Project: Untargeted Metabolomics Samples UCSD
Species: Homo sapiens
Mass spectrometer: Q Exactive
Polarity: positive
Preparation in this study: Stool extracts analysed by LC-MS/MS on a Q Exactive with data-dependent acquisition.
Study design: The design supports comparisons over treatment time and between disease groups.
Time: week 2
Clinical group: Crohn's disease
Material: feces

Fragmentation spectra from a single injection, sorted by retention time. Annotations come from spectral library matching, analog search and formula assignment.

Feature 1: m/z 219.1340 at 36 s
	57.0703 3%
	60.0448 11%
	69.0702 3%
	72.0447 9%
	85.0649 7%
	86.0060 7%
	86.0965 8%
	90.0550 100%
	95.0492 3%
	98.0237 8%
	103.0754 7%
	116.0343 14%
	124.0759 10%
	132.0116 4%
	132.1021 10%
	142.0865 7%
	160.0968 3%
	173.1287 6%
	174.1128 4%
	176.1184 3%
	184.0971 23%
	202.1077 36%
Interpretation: Ion C9H19N2O4+, likely [M+H]+ of C9H18N2O4; structure open.
Candidates for C9H18N2O4 [M+H]+, with the chance of each: Pantothenamide, CC(C)(CO)C(O)C(=O)NCCC(N)=O 0.47; CC(C)(CN)C(O)C(=O)NCCC(=O)O 0.04; none of these 0.49

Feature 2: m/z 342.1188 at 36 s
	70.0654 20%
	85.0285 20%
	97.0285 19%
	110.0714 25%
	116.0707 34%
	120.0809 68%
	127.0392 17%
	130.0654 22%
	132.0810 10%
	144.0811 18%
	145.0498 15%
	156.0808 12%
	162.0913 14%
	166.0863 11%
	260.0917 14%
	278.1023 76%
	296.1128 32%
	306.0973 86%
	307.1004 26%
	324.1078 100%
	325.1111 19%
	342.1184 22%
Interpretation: Assigned ions: 324.1078 C15H18NO7+, 306.0973 C15H16NO6+, 278.1023 C14H16NO5+. Ion C15H20NO8+, likely [M+H]+ of C15H19NO8; structure open.
Candidates for C15H19NO8 [M+H]+, with the chance of each: O=C(O)C(Cc1ccccc1)NC(=O)C1OC(O)C(O)C(O)C1O (in silico) 0.15; O=C(O)C(Cc1ccccc1)NCC(=O)C(O)C(O)C(O)C(=O)O 0.05; none of these 0.80

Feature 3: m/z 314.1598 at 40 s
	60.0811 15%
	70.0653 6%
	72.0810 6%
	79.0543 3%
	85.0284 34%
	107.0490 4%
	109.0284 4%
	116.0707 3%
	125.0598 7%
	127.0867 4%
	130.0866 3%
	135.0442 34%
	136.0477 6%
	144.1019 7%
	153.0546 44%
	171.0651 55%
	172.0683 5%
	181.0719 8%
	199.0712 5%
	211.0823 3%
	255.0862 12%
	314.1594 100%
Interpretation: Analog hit: Suberoyl-L-carnitine | C[N+](C)(C)C(CCC(=O)[O-])OC(=O)CCCCCCC(=O)O | [M+H]+ | delta -4.0313 | -H4. Likely C15H23NO6, observed as [M+H]+. The scaffold is a hypothesis.

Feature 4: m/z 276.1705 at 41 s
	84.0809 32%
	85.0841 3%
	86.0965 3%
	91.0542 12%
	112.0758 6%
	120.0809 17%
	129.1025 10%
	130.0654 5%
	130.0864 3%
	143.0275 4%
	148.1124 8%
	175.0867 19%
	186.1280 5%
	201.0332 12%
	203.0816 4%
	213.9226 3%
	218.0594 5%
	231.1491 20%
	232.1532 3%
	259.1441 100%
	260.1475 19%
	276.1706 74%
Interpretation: Fragment formulas: 259.1441 C15H19N2O2+, 231.1491 C14H19N2O+, 175.0867 C10H11N2O+, 120.0809 C8H10N+, 91.0542 C7H7+, 84.0809 C5H10N+. Ion formula C15H22N3O2+; adduct and structure open. Likely class: Carboxylic acids and derivatives.
Candidates for C15H21N3O2 [M+H]+, with the chance of each: 3-(4-aminobutyl)-6-benzylpiperazine-2,5-dione, NCCCCC1NC(=O)C(Cc2ccccc2)NC1=O 0.41; none of these 0.59

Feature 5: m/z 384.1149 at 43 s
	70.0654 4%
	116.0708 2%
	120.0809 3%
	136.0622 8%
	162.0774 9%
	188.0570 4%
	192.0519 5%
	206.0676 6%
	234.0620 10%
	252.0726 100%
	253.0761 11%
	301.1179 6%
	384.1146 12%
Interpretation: Assigned ions: 252.0726 C9H10N5O4+, 162.0774 C7H8N5+. C14H17N5O8, seen as [M+H]+. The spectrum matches S-N6-succinyladenosine, O=C(O)CC(Nc1ncnc2c1ncn2C1OC(CO)C(O)C1O)C(=O)O (MSI level 2).

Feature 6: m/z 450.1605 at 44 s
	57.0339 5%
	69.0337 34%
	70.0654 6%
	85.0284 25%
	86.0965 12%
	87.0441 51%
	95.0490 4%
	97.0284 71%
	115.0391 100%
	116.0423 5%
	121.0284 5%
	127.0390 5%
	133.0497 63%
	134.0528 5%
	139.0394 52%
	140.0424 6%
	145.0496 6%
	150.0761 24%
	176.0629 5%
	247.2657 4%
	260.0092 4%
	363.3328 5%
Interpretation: Fragments: 139.0394 C7H7O3+, 133.0497 C5H9O4+, 115.0391 C5H7O3+, 97.0284 C5H5O2+. Ion formula C18H28NO12+; adduct and structure open.

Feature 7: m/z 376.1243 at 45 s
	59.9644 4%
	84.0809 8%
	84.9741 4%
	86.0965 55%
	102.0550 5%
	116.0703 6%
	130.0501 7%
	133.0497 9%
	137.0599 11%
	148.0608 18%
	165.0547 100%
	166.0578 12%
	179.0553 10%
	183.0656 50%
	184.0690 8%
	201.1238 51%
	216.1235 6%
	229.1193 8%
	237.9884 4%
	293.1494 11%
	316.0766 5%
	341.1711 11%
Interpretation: Fragment formulas: 183.0656 C9H11O4+, 165.0547 C9H9O3+, 137.0599 C8H9O2+. Ion formula C15H22NO10+; adduct and structure open. Likely class: Organooxygen compounds.

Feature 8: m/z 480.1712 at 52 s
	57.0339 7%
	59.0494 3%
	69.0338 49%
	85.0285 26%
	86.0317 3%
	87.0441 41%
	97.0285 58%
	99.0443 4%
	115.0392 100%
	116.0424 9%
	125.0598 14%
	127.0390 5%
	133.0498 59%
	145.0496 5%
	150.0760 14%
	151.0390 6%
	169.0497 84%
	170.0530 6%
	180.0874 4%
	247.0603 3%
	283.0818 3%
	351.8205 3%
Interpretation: Ion C19H30NO13+, likely [M+NH4]+ of C19H26O13; structure open.

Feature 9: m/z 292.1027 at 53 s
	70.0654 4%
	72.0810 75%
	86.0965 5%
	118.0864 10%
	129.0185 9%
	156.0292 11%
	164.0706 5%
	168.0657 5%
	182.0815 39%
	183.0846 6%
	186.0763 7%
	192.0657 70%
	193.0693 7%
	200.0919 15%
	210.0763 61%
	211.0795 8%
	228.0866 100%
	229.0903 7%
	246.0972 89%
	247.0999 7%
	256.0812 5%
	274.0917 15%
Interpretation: Assigned ions: 246.0972 C10H16NO6+, 228.0866 C10H14NO5+, 72.0810 C4H10N+. Ion formula C11H18NO8+; adduct and structure open. Likely class: Carboxylic acids and derivatives.

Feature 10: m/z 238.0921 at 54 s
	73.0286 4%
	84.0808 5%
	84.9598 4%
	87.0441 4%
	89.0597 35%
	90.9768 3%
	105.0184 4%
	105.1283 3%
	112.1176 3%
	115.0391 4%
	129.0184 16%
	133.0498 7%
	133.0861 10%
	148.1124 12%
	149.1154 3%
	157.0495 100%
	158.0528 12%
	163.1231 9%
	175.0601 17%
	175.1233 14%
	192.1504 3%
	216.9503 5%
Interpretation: Ion C8H16NO7+, likely [M+NH4]+ of C8H12O7; structure open.

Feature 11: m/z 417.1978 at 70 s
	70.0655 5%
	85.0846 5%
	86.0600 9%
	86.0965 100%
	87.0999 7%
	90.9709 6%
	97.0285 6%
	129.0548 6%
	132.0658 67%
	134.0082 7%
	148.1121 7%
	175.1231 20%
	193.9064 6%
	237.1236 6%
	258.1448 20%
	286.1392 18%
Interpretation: Fragment formulas: 132.0658 C5H10NO3+, 86.0965 C5H12N+. Ion C17H29N4O8+, likely [M+H]+ of C17H28N4O8; structure open. Likely class: Carboxylic acids and derivatives.
Candidates for C17H28N4O8 [M+H]+, with the chance of each: CCC(C)C(NC(=O)C(CC(=O)O)NC(=O)CN)C(=O)N1CC(O)CC1C(=O)O (in silico) 0.15; CC(C)CC(NC(=O)C(CC(=O)O)NC(=O)CN)C(=O)N1CC(O)CC1C(=O)O (in silico) 0.04; none of these 0.81

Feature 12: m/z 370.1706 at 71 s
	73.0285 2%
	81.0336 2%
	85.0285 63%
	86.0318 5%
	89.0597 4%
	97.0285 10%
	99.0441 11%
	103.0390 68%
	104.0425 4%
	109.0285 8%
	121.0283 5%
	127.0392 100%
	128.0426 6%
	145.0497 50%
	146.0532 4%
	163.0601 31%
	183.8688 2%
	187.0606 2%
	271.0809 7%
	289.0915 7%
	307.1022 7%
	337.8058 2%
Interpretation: Ion C14H28NO10+, likely [M+NH4]+ of C14H24O10; structure open.
Candidates for C14H24O10 [M+NH4]+, with the chance of each: CCOC1OC(COC(=O)CC(C)(O)CC(=O)O)C(O)C(O)C1O 0.23; CCOC1OC(CO)C(OC(=O)CC(C)(O)CC(=O)O)C(O)C1O 0.07; none of these 0.70

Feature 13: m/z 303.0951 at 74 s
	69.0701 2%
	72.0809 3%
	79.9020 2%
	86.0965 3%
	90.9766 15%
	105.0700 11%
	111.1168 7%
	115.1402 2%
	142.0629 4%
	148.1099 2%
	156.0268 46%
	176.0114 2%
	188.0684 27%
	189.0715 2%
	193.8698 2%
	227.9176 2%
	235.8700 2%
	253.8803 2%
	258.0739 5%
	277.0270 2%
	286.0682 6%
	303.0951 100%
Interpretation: Ion C13H16N2NaO5+, likely [M+Na]+ of C13H16N2O5; structure open.
Candidates for C13H16N2O5 [M+Na]+, with the chance of each: beta-aspartyl-phenylalanine, NC(CC(=O)NC(Cc1ccccc1)C(=O)O)C(=O)O 0.06; Asp-Phe, NC(CC(=O)O)C(=O)NC(Cc1ccccc1)C(=O)O 0.05; none of these 0.89

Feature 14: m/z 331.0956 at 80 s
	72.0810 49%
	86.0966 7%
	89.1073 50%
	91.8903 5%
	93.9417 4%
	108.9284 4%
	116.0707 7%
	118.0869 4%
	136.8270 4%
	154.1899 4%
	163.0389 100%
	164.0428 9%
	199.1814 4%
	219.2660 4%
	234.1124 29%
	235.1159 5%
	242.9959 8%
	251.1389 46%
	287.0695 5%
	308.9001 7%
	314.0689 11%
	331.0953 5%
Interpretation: Ion C13H19N2O6S+, likely [M+H]+ of C13H18N2O6S; structure open.
Candidates for C13H18N2O6S [M+H]+, with the chance of each: NCCCCN=C(O)C=Cc1ccc(O)c(OS(=O)(=O)O)c1 0.27; none of these 0.73

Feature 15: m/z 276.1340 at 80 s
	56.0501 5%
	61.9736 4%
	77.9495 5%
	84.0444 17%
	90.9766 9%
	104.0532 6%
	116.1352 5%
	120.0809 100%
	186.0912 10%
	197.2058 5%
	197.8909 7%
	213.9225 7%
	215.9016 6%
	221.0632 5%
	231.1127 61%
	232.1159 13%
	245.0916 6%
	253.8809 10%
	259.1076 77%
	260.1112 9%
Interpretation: Ion formula C14H18N3O3+; adduct and structure open. Likely class: Carboxylic acids and derivatives.
Candidates for C14H17N3O3 [M+H]+, with the chance of each: Cyclo(S-Phe-S-Gln), NC(=O)CCC1NC(=O)C(Cc2ccccc2)NC1=O 0.30; none of these 0.70

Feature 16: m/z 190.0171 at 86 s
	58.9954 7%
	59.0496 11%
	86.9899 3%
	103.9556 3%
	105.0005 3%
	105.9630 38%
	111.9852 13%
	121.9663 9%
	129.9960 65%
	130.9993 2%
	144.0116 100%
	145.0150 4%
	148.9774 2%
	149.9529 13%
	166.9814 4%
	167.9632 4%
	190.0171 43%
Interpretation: Ion C6H8NO4S+, likely [M+H]+ of C6H7NO4S; structure open.
Candidates for C6H7NO4S [M+H]+, with the chance of each: COC(=O)C1=NC(C(=O)O)CS1 (in silico) 0.13; Lanthionine ketimine, O=C(O)C1=NC(C(=O)O)CSC1 0.10; O=C(O)CC1N=C(C(=O)O)CS1 0.09; none of these 0.68

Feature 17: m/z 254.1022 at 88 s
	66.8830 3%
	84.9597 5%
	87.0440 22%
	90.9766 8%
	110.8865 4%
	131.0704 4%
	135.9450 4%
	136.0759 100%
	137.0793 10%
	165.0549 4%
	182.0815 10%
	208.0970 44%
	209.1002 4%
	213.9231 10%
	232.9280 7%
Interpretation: N-Lactoyl-tyrosine (N-Lac-Tyr), CC(O)C(=O)NC(Cc1ccc(O)cc1)C(=O)O or a close isomer (C12H15NO5, [M+H]+). Likely class: Carboxylic acids and derivatives.
Candidates for C12H15NO5 [M+H]+, with the chance of each: N-Lactoyl-tyrosine (N-Lac-Tyr), CC(O)C(=O)NC(Cc1ccc(O)cc1)C(=O)O 0.43; none of these 0.57

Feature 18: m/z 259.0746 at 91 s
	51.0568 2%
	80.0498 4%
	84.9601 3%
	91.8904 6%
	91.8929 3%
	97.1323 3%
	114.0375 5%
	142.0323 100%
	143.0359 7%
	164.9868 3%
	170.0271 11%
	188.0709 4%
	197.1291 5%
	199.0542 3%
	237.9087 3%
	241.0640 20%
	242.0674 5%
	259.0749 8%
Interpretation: Assigned ions: 241.0640 C10H13N2O3S+, 170.0271 C7H8NO2S+, 142.0323 C6H8NOS+, 114.0375 C5H8NS+. Ion C10H15N2O4S+, likely [M+H]+ of C10H14N2O4S; structure open. Likely class: Carboxylic acids and derivatives.

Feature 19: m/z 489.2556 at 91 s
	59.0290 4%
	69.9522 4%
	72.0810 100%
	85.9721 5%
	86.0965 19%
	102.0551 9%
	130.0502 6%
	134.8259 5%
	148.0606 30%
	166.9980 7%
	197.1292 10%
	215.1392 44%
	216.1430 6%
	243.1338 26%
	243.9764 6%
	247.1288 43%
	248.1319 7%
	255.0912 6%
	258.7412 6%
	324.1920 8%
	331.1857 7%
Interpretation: Ion C21H37N4O9+, likely [M+H]+ of C21H36N4O9; structure open.
Candidates for C21H36N4O9 [M+H]+, with the chance of each: CC(C)CC(NC(=O)C(N)CCC(=O)O)C(=O)NC(C(=O)NC(CCC(=O)O)C(=O)O)C(C)C (in silico) 0.06; CCC(C)C(NC(=O)C(N)CCC(=O)O)C(=O)NC(C(=O)NC(CCC(=O)O)C(=O)O)C(C)C (in silico) 0.04; none of these 0.90

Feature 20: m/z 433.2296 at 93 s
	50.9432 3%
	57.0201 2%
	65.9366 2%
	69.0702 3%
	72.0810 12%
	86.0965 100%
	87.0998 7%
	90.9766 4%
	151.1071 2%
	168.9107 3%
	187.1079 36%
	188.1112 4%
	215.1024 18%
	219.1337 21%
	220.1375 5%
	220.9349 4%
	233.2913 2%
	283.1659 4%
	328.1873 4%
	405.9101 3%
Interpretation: Ion C18H33N4O8+, likely [M+H]+ of C18H32N4O8; structure open.
Candidates for C18H32N4O8 [M+H]+, with the chance of each: CCC(C)C(NC(=O)C(NC(=O)C(N)CC(=O)O)C(C)C)C(=O)NC(CO)C(=O)O (in silico) 0.06; CC(C)CC(NC(=O)C(NC(=O)C(N)CC(=O)O)C(C)C)C(=O)NC(CO)C(=O)O (in silico) 0.04; none of these 0.90

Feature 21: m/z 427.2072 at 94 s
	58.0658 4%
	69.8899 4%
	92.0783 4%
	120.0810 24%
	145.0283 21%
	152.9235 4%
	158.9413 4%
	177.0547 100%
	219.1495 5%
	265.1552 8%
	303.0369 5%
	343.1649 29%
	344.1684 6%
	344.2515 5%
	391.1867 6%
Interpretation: Ion C20H31N2O8+, likely [M+H]+ of C20H30N2O8; structure open. Likely class: Cinnamic acids and derivatives.
Candidates for C20H30N2O8 [M+H]+, with the chance of each: COc1cc(C=CC(=O)NCCCCNCC(=O)C(O)C(O)C(O)CO)ccc1O (in silico) 0.22; none of these 0.78

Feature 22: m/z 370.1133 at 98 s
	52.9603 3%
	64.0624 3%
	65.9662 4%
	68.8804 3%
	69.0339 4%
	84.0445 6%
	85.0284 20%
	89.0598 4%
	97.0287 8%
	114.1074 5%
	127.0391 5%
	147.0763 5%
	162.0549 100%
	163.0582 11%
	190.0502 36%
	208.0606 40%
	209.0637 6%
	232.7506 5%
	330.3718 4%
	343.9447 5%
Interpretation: Main product ions: 208.0606 C10H10NO4+, 190.0502 C10H8NO3+, 162.0549 C9H8NO2+. Ion C16H20NO9+, likely [M+H]+ of C16H19NO9; structure open.
Candidates for C16H19NO9 [M+H]+, with the chance of each: 7-hydroxy-2-oxindole-3-acetic acid beta-glucoside, O=C(O)CC1C(=O)Nc2c(OC3OC(CO)C(O)C(O)C3O)cccc21 0.14; none of these 0.86

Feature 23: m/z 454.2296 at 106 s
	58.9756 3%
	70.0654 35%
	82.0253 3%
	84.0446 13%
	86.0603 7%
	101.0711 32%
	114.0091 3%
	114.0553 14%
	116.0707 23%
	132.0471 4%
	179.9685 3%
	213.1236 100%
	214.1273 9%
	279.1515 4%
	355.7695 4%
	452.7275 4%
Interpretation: Main product ions: 213.1236 C10H17N2O3+, 101.0711 C4H9N2O+, 70.0654 C4H8N+. Ion C20H32N5O7+, likely [M+H]+ of C20H31N5O7; structure open. Likely class: Polypeptides.
Candidates for C20H31N5O7 [M+H]+, with the chance of each: CC(=O)NC(C)C(=O)NC(CCC(N)=O)C(=O)N1CCCC1C(=O)N1CCCC1C(=O)O (in silico) 0.22; none of these 0.78

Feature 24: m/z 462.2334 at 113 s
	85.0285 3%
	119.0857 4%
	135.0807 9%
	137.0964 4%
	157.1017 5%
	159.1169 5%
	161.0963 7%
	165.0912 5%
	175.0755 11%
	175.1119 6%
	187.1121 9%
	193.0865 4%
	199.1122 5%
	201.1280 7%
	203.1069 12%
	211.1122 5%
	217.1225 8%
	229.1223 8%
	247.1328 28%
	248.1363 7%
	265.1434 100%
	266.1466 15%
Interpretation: Ion C21H36NO10+, likely [M+NH4]+ of C21H32O10; structure open.
Candidates for C21H32O10 [M+NH4]+, with the chance of each: dihydrophaseic acid 4-O-glucoside, CC(C=CC1(O)C2(C)COC1(C)CC(OC1OC(CO)C(O)C(O)C1O)C2)=CC(=O)O 0.28; CC1C2(OC3OC(CO)C(O)C(O)C3O)CC34CC(=O)OC3(CC(O)C4C)C1(C)CO2 0.05; none of these 0.67

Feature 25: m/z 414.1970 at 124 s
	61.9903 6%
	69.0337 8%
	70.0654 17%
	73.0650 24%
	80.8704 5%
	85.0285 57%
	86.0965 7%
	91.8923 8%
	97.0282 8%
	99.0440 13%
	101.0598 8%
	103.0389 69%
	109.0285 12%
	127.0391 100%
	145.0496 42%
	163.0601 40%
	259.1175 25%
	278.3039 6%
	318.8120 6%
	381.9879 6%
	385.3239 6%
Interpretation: Fragments: 127.0391 C6H7O3+, 103.0389 C4H7O3+. Ion C16H32NO11+, likely [M+NH4]+ of C16H28O11; structure open.
